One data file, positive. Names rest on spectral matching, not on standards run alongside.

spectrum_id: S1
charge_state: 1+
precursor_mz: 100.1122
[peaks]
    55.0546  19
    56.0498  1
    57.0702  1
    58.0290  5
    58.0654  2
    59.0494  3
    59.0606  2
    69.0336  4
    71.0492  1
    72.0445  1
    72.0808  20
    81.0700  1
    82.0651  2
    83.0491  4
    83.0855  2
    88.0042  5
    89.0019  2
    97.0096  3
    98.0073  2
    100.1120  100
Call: Ion C6H14N+, likely [M+H]+ of C6H13N; structure open. It comes off at 13 s.
Peak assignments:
  100.1120: precursor
  83.0855: C6H11+ (loss of NH3)
  72.0808: C4H10N+ (loss of C2H4)
  58.0654: C3H8N+ (loss of C3H6)
  57.0702: C4H9+ (loss of C2H5N)
  56.0498: C3H6N+ (loss of C3H8)
  55.0546: C4H7+ (loss of C2H7N)

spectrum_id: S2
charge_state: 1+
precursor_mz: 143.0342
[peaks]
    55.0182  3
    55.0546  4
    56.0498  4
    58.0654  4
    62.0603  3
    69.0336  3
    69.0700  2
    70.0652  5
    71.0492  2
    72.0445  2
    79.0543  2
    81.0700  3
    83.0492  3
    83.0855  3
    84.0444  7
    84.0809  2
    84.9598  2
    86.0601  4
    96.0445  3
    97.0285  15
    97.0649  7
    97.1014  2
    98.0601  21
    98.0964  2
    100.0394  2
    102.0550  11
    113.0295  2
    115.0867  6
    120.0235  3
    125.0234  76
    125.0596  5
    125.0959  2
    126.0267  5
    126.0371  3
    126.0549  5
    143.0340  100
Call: Ion C6H7O4+, likely [M+H]+ of C6H6O4; structure open. It comes off at 24 s.
Possible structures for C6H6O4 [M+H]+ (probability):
  O=c1ccoc(CO)c1O, p=0.07
  5-Hydroxymaltol, Cc1occ(O)c(=O)c1O, p=0.04
  5-hydroxy-3-(hydroxymethyl)pyran-2-one, O=c1occ(O)cc1CO, p=0.04
  3-hydroxy-5-(hydroxymethyl)pyran-4-one, O=c1c(O)cocc1CO, p=0.03
  not listed, p=0.82
Peak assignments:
  143.0340: precursor
  125.0234: C6H5O3+ (loss of H2O)
  97.0285: C5H5O2+ (loss of CH2O2)
  55.0546: C4H7+ (loss of C2O4)
  55.0182: C3H3O+ (loss of C3H4O3)

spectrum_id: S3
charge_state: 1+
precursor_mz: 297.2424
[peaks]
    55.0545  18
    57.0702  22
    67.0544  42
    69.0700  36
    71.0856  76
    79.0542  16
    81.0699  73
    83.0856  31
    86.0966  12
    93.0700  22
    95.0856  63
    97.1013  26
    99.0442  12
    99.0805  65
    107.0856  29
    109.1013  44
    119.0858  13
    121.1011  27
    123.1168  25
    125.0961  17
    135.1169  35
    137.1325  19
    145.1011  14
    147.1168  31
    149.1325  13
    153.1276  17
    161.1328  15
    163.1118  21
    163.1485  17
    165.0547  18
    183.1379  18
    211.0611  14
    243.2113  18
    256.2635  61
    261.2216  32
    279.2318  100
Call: [M+H]+ of FA 18:2;O, C18H32O3; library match, given at the level the spectrum supports. It comes off at 56 s.
Peak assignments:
  279.2318: C18H31O2+ (loss of H2O)
  261.2216: C18H29O+ (loss of 2 H2O)
  243.2113: C18H27+ (loss of 3 H2O)
  163.1485: C12H19+
  163.1118: C11H15O+
  161.1328: C12H17+
  153.1276: C10H17O+
  149.1325: C11H17+
  145.1011: C11H13+
  137.1325: C10H17+
  135.1169: C10H15+
  125.0961: C8H13O+
  123.1168: C9H15+
  119.0858: C9H11+
  109.1013: C8H13+
  107.0856: C8H11+
  99.0805: C6H11O+
  97.1013: C7H13+
  95.0856: C7H11+
  93.0700: C7H9+
  83.0856: C6H11+
  81.0699: C6H9+
  79.0542: C6H7+
  71.0856: C5H11+
  69.0700: C5H9+
  67.0544: C5H7+
  57.0702: C4H9+
  55.0545: C4H7+

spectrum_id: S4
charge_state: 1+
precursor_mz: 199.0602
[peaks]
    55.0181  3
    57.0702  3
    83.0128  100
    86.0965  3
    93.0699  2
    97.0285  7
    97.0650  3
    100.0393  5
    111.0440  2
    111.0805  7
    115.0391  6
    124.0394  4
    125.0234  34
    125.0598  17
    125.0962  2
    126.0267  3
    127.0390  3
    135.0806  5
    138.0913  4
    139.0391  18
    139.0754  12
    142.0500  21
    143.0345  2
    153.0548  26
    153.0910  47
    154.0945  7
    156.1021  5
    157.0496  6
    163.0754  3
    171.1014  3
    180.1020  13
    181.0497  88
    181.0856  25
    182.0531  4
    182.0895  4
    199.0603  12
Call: Ion C9H11O5+, likely [M+H]+ of C9H10O5; structure open. It comes off at 74 s.
Peak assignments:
  199.0603: precursor
  181.0497: C9H9O4+ (loss of H2O)
  157.0496: C7H9O4+ (loss of C2H2O)
  153.0548: C8H9O3+ (loss of CH2O2)
  139.0391: C7H7O3+ (loss of C2H4O2)
  125.0598: C7H9O2+ (loss of C2H2O3)
  125.0234: C6H5O3+ (loss of C3H6O2)
  115.0391: C5H7O3+ (loss of C4H4O2)
  111.0805: C7H11O+ (loss of C2O4)
  97.0285: C5H5O2+
  83.0128: C4H3O2+

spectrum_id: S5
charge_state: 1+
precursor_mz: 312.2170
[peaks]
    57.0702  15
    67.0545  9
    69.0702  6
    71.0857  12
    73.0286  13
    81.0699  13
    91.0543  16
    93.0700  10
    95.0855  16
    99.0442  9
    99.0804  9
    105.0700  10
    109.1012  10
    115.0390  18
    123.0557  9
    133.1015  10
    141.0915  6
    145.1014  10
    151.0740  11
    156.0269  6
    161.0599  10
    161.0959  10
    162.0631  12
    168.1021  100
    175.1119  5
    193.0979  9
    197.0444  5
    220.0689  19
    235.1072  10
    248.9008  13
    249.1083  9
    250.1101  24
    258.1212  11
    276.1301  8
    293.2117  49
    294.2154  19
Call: The ion is C17H30NO4+. It comes off at 156 s.
Peak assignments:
  168.1021: C9H14NO2+
  161.0959: C11H13O+
  161.0599: C10H9O2+
  145.1014: C11H13+
  141.0915: C8H13O2+
  115.0390: C5H7O3+
  109.1012: C8H13+
  105.0700: C8H9+
  99.0804: C6H11O+
  99.0442: C5H7O2+
  95.0855: C7H11+
  93.0700: C7H9+
  91.0543: C7H7+
  81.0699: C6H9+
  73.0286: C3H5O2+
  71.0857: C5H11+
  69.0702: C5H9+
  67.0545: C5H7+
  57.0702: C4H9+

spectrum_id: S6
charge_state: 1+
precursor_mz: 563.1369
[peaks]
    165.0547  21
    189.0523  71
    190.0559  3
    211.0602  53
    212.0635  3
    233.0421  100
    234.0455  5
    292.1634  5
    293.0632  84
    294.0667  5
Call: The ion is C24H28NaO14+. It comes off at 164 s.
Peak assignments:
  293.0632: C12H14NaO7+
  233.0421: C10H10NaO5+
  211.0602: C10H11O5+
  189.0523: C9H10NaO3+
  165.0547: C9H9O3+

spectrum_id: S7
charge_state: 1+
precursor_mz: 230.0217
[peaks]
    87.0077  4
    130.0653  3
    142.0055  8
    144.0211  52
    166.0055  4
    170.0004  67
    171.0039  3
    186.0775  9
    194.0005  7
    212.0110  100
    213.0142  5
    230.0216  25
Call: Ion C9H9ClNO4+, likely [M+H]+ of C9H8ClNO4; structure open. It comes off at 178 s.
Possible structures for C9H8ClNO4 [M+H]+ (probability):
  3-(5-chloro-2-hydroxyanilino)-3-oxopropanoic acid, O=C(O)CC(=O)Nc1cc(Cl)ccc1O, p=0.22
  not listed, p=0.78
Peak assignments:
  230.0216: precursor
  212.0110: C9H7ClNO3+ (loss of H2O)
  194.0005: C9H5ClNO2+ (loss of 2 H2O)
  170.0004: C7H5ClNO2+ (loss of C2H4O2)
  166.0055: C8H5ClNO+ (loss of CH2O2 + H2O)
  144.0211: C6H7ClNO+ (loss of C3H2O3)
  142.0055: C6H5ClNO+ (loss of C3H4O3)
  87.0077: C3H3O3+

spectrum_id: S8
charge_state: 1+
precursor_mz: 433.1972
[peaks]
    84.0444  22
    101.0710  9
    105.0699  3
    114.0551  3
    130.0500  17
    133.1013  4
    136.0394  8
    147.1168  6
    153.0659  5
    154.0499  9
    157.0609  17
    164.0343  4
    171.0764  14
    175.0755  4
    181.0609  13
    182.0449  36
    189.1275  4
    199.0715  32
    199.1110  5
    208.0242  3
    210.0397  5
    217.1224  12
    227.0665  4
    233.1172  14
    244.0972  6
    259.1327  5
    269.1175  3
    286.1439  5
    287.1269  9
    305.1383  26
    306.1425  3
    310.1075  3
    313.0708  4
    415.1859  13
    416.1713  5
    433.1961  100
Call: Ion C22H29N2O7+, likely [M+H]+ of C22H28N2O7; structure open. Class: Carboxylic acids and derivatives. It comes off at 193 s.
Peak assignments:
  433.1961: precursor
  416.1713: C22H26NO7+ (loss of NH3)
  415.1859: C22H27N2O6+ (loss of H2O)
  305.1383: C17H21O5+
  287.1269: C17H19O4+
  286.1439: C17H20NO3+
  269.1175: C17H17O3+
  259.1327: C16H19O3+
  244.0972: C14H14NO3+
  233.1172: C14H17O3+
  227.0665: C9H11N2O5+
  217.1224: C14H17O2+
  210.0397: C9H8NO5+
  208.0242: C9H6NO5+
  199.1110: C14H15O+
  199.0715: C8H11N2O4+
  189.1275: C13H17O+
  182.0449: C8H8NO4+
  181.0609: C8H9N2O3+
  175.0755: C11H11O2+
  171.0764: C7H11N2O3+
  164.0343: C8H6NO3+
  157.0609: C6H9N2O3+
  154.0499: C7H8NO3+
  153.0659: C7H9N2O2+
  136.0394: C7H6NO2+
  130.0500: C5H8NO3+
  114.0551: C5H8NO2+
  105.0699: C8H9+
  101.0710: C4H9N2O+
  84.0444: C4H6NO+

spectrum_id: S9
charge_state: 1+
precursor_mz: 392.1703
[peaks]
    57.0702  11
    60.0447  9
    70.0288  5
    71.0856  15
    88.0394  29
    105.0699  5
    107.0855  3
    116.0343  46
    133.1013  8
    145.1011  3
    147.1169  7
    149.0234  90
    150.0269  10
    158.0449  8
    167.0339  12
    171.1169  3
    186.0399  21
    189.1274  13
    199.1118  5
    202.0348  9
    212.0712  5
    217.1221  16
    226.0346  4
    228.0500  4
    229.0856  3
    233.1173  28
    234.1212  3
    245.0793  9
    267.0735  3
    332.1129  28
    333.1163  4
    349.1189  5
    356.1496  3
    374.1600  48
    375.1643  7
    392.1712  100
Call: Ion C20H26NO7+, likely [M+H]+ of C20H25NO7; structure open. It comes off at 196 s.
Peak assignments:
  392.1712: precursor
  374.1600: C20H24NO6+ (loss of H2O)
  332.1129: C17H18NO6+ (loss of C3H8O)
  233.1173: C14H17O3+
  228.0500: C9H10NO6+
  226.0346: C9H8NO6+
  217.1221: C14H17O2+
  212.0712: C13H10NO2+
  202.0348: C7H8NO6+
  199.1118: C14H15O+
  189.1274: C13H17O+
  186.0399: C7H8NO5+
  167.0339: C8H7O4+
  158.0449: C6H8NO4+
  149.0234: C8H5O3+
  116.0343: C4H6NO3+
  105.0699: C8H9+
  88.0394: C3H6NO2+
  71.0856: C5H11+
  70.0288: C3H4NO+
  60.0447: C2H6NO+
  57.0702: C4H9+

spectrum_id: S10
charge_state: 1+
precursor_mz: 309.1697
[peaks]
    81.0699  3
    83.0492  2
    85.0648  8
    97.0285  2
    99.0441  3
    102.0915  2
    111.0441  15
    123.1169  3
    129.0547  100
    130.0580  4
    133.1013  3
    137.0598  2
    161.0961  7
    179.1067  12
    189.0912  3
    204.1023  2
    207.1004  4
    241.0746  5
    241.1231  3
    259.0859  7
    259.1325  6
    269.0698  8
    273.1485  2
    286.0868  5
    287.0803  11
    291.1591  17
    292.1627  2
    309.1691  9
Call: Ion C17H25O5+, likely [M+H]+ of C17H24O5; structure open. It comes off at 197 s.
Peak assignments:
  309.1691: precursor
  291.1591: C17H23O4+ (loss of H2O)
  259.1325: C16H19O3+ (loss of CH6O2)
  179.1067: C11H15O2+
  161.0961: C11H13O+
  129.0547: C6H9O3+
  111.0441: C6H7O2+
  85.0648: C5H9O+

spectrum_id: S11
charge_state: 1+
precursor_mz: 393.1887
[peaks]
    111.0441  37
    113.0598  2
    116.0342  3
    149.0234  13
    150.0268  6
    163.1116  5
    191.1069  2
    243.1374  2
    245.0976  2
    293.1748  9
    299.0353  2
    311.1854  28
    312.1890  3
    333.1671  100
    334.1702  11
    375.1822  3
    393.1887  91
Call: Ion C19H30NaO7+, likely [M+Na]+ of C19H30O7; structure open. It comes off at 200 s.
Peak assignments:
  393.1887: precursor
  333.1671: C17H26NaO5+ (loss of C2H4O2)
  311.1854: C17H27O5+ (loss of C2H3NaO2)
  293.1748: C17H25O4+
  163.1116: C11H15O+
  149.0234: C8H5O3+
  111.0441: C6H7O2+

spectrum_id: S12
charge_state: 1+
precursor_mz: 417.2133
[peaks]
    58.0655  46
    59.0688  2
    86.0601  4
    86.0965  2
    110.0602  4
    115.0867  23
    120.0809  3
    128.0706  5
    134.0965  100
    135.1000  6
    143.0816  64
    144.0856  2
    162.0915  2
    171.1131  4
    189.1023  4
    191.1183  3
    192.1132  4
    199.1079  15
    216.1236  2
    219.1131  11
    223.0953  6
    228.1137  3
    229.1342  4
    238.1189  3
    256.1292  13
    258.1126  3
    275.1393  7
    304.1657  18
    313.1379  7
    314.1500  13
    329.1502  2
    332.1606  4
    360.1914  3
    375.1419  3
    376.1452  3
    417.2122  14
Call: Ion C21H29N4O5+, likely [M+H]+ of C21H28N4O5; structure open. It comes off at 204 s.
Peak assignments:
  417.2122: precursor
  314.1500: C17H20N3O3+
  304.1657: C16H22N3O3+
  275.1393: C15H19N2O3+
  256.1292: C11H18N3O4+
  229.1342: C14H17N2O+
  219.1131: C12H15N2O2+
  199.1079: C9H15N2O3+
  192.1132: C10H14N3O+
  143.0816: C6H11N2O2+
  134.0965: C9H12N+
  128.0706: C6H10NO2+
  115.0867: C5H11N2O+
  58.0655: C3H8N+

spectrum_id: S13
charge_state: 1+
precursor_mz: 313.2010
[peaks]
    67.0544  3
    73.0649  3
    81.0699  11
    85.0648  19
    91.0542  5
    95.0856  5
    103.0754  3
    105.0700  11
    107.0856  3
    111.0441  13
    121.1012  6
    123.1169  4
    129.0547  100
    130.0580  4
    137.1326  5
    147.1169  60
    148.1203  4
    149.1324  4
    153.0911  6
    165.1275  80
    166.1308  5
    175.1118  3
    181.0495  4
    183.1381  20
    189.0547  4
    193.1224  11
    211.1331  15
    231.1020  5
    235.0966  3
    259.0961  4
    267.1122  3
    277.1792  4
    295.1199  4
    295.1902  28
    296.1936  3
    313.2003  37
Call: Tentative composition C17H29O5+. It comes off at 208 s.
Peak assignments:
  313.2003: precursor
  295.1902: C17H27O4+ (loss of H2O)
  211.1331: C12H19O3+
  193.1224: C12H17O2+
  183.1381: C11H19O2+
  165.1275: C11H17O+
  153.0911: C9H13O2+
  149.1324: C11H17+
  137.1326: C10H17+
  129.0547: C6H9O3+
  111.0441: C6H7O2+
  105.0700: C8H9+
  95.0856: C7H11+
  91.0542: C7H7+
  85.0648: C5H9O+
  81.0699: C6H9+

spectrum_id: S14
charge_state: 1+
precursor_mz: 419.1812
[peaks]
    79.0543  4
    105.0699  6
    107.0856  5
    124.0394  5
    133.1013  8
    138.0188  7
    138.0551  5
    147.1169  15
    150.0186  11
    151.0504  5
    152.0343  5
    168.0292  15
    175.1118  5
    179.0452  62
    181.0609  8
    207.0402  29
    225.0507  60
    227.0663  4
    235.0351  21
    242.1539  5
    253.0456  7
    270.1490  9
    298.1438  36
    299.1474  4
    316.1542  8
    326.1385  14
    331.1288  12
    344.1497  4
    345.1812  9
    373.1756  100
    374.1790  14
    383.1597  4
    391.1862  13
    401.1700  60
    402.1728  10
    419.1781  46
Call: The ion is C21H27N2O7+. It comes off at 209 s.
Peak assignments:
  419.1781: precursor
  401.1700: C21H25N2O6+ (loss of H2O)
  391.1862: C20H27N2O6+ (loss of CO)
  383.1597: C21H23N2O5+ (loss of 2 H2O)
  373.1756: C20H25N2O5+ (loss of CH2O2)
  345.1812: C19H25N2O4+ (loss of C2H2O3)
  331.1288: C17H19N2O5+ (loss of C4H8O2)
  326.1385: C19H20NO4+ (loss of C2H7NO3)
  316.1542: C18H22NO4+
  298.1438: C18H20NO3+
  270.1490: C17H20NO2+
  253.0456: C10H9N2O6+
  242.1539: C16H20NO+
  235.0351: C10H7N2O5+
  227.0663: C9H11N2O5+
  225.0507: C9H9N2O5+
  207.0402: C9H7N2O4+
  181.0609: C8H9N2O3+
  179.0452: C8H7N2O3+
  175.1118: C12H15O+
  168.0292: C7H6NO4+
  152.0343: C7H6NO3+
  151.0504: C7H7N2O2+
  150.0186: C7H4NO3+
  138.0551: C7H8NO2+
  138.0188: C6H4NO3+
  124.0394: C6H6NO2+
  107.0856: C8H11+
  105.0699: C8H9+
  79.0543: C6H7+

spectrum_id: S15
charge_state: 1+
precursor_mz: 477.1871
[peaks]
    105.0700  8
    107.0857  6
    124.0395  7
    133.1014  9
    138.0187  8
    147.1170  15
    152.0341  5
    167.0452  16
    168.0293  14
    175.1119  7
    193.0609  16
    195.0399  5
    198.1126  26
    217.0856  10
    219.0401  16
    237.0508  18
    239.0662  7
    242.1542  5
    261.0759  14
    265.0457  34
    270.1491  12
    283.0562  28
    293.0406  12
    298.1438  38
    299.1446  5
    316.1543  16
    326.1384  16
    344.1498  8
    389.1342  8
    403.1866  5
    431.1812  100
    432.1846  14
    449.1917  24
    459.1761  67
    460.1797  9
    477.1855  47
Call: Ion C23H29N2O9+, likely [M+H]+ of C23H28N2O9; structure open. It comes off at 209 s.
Peak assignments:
  477.1855: precursor
  459.1761: C23H27N2O8+ (loss of H2O)
  449.1917: C22H29N2O8+ (loss of CO)
  431.1812: C22H27N2O7+ (loss of CH2O2)
  403.1866: C21H27N2O6+ (loss of C2H2O3)
  389.1342: C19H21N2O7+ (loss of C4H8O2)
  344.1498: C19H22NO5+
  326.1384: C19H20NO4+
  316.1543: C18H22NO4+
  298.1438: C18H20NO3+
  293.0406: C12H9N2O7+
  283.0562: C11H11N2O7+
  270.1491: C17H20NO2+
  265.0457: C11H9N2O6+
  261.0759: C14H13O5+
  242.1542: C16H20NO+
  239.0662: C10H11N2O5+
  237.0508: C10H9N2O5+
  219.0401: C10H7N2O4+
  217.0856: C13H13O3+
  198.1126: C10H16NO3+
  195.0399: C8H7N2O4+
  193.0609: C9H9N2O3+
  175.1119: C12H15O+
  168.0293: C7H6NO4+
  167.0452: C7H7N2O3+
  152.0341: C7H6NO3+
  138.0187: C6H4NO3+
  124.0395: C6H6NO2+
  107.0857: C8H11+
  105.0700: C8H9+

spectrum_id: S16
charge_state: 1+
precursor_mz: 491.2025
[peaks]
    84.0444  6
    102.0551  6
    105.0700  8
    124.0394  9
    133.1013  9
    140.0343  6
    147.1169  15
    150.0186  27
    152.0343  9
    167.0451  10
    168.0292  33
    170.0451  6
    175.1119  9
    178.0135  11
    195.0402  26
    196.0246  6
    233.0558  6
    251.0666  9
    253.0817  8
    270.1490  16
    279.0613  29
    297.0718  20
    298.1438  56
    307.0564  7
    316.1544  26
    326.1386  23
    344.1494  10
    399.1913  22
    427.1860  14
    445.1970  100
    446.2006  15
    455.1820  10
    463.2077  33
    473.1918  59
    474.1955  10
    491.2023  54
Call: Ion C24H31N2O9+, likely [M+H]+ of C24H30N2O9; structure open. It comes off at 212 s.
Peak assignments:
  491.2023: precursor
  473.1918: C24H29N2O8+ (loss of H2O)
  463.2077: C23H31N2O8+ (loss of CO)
  455.1820: C24H27N2O7+ (loss of 2 H2O)
  445.1970: C23H29N2O7+ (loss of CH2O2)
  427.1860: C23H27N2O6+ (loss of CH2O2 + H2O)
  399.1913: C22H27N2O5+ (loss of C2H4O4)
  344.1494: C19H22NO5+
  326.1386: C19H20NO4+
  316.1544: C18H22NO4+
  307.0564: C13H11N2O7+
  298.1438: C18H20NO3+
  297.0718: C12H13N2O7+
  279.0613: C12H11N2O6+
  270.1490: C17H20NO2+
  253.0817: C11H13N2O5+
  251.0666: C11H11N2O5+
  233.0558: C11H9N2O4+
  196.0246: C8H6NO5+
  195.0402: C8H7N2O4+
  175.1119: C12H15O+
  170.0451: C7H8NO4+
  168.0292: C7H6NO4+
  167.0451: C7H7N2O3+
  152.0343: C7H6NO3+
  150.0186: C7H4NO3+
  140.0343: C6H6NO3+
  124.0394: C6H6NO2+
  105.0700: C8H9+
  102.0551: C4H8NO2+
  84.0444: C4H6NO+

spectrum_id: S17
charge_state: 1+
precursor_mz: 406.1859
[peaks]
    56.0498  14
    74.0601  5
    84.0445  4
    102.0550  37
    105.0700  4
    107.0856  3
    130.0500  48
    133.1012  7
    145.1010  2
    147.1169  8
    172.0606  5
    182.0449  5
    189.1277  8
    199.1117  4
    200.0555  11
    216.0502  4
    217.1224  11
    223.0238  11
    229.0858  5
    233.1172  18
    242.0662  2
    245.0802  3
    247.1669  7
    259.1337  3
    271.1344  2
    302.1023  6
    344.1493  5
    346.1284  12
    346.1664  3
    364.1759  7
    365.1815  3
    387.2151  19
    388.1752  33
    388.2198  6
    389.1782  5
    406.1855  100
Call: Ion C21H28NO7+, likely [M+H]+ of C21H27NO7; structure open. It comes off at 212 s.
Peak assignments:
  406.1855: precursor
  388.1752: C21H26NO6+ (loss of H2O)
  364.1759: C19H26NO6+ (loss of C2H2O)
  346.1284: C18H20NO6+ (loss of C3H8O)
  344.1493: C19H22NO5+ (loss of C2H6O2)
  302.1023: C16H16NO5+
  259.1337: C16H19O3+
  245.0802: C14H13O4+
  242.0662: C10H12NO6+
  233.1172: C14H17O3+
  229.0858: C14H13O3+
  223.0238: C10H7O6+
  217.1224: C14H17O2+
  216.0502: C8H10NO6+
  200.0555: C8H10NO5+
  199.1117: C14H15O+
  189.1277: C13H17O+
  182.0449: C8H8NO4+
  172.0606: C7H10NO4+
  145.1010: C11H13+
  130.0500: C5H8NO3+
  107.0856: C8H11+
  105.0700: C8H9+
  102.0550: C4H8NO2+
  84.0445: C4H6NO+
  74.0601: C3H8NO+
  56.0498: C3H6N+

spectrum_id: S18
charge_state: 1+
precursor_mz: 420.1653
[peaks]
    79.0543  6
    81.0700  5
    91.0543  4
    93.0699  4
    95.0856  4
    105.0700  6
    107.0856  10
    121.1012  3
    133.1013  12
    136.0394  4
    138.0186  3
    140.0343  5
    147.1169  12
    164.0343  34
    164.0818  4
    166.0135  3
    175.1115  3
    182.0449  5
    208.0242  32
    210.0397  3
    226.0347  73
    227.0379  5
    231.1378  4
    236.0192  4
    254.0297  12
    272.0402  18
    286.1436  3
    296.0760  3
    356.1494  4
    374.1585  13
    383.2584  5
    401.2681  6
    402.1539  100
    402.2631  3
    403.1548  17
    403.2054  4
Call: Ion C21H26NO8+, likely [M+H]+ of C21H25NO8; structure open. It comes off at 215 s.
Peak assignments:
  402.1539: C21H24NO7+ (loss of H2O)
  356.1494: C20H22NO5+ (loss of CH2O2 + H2O)
  272.0402: C10H10NO8+
  254.0297: C10H8NO7+
  236.0192: C10H6NO6+
  226.0347: C9H8NO6+
  208.0242: C9H6NO5+
  182.0449: C8H8NO4+
  164.0343: C8H6NO3+
  140.0343: C6H6NO3+
  107.0856: C8H11+
  105.0700: C8H9+
  93.0699: C7H9+
  81.0700: C6H9+
  79.0543: C6H7+

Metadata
Species: Alternaria
Instrument: Q Exactive
Sample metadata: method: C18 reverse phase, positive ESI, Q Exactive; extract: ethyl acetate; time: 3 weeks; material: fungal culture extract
Title: Chemical and Genetic Fungal Diversity
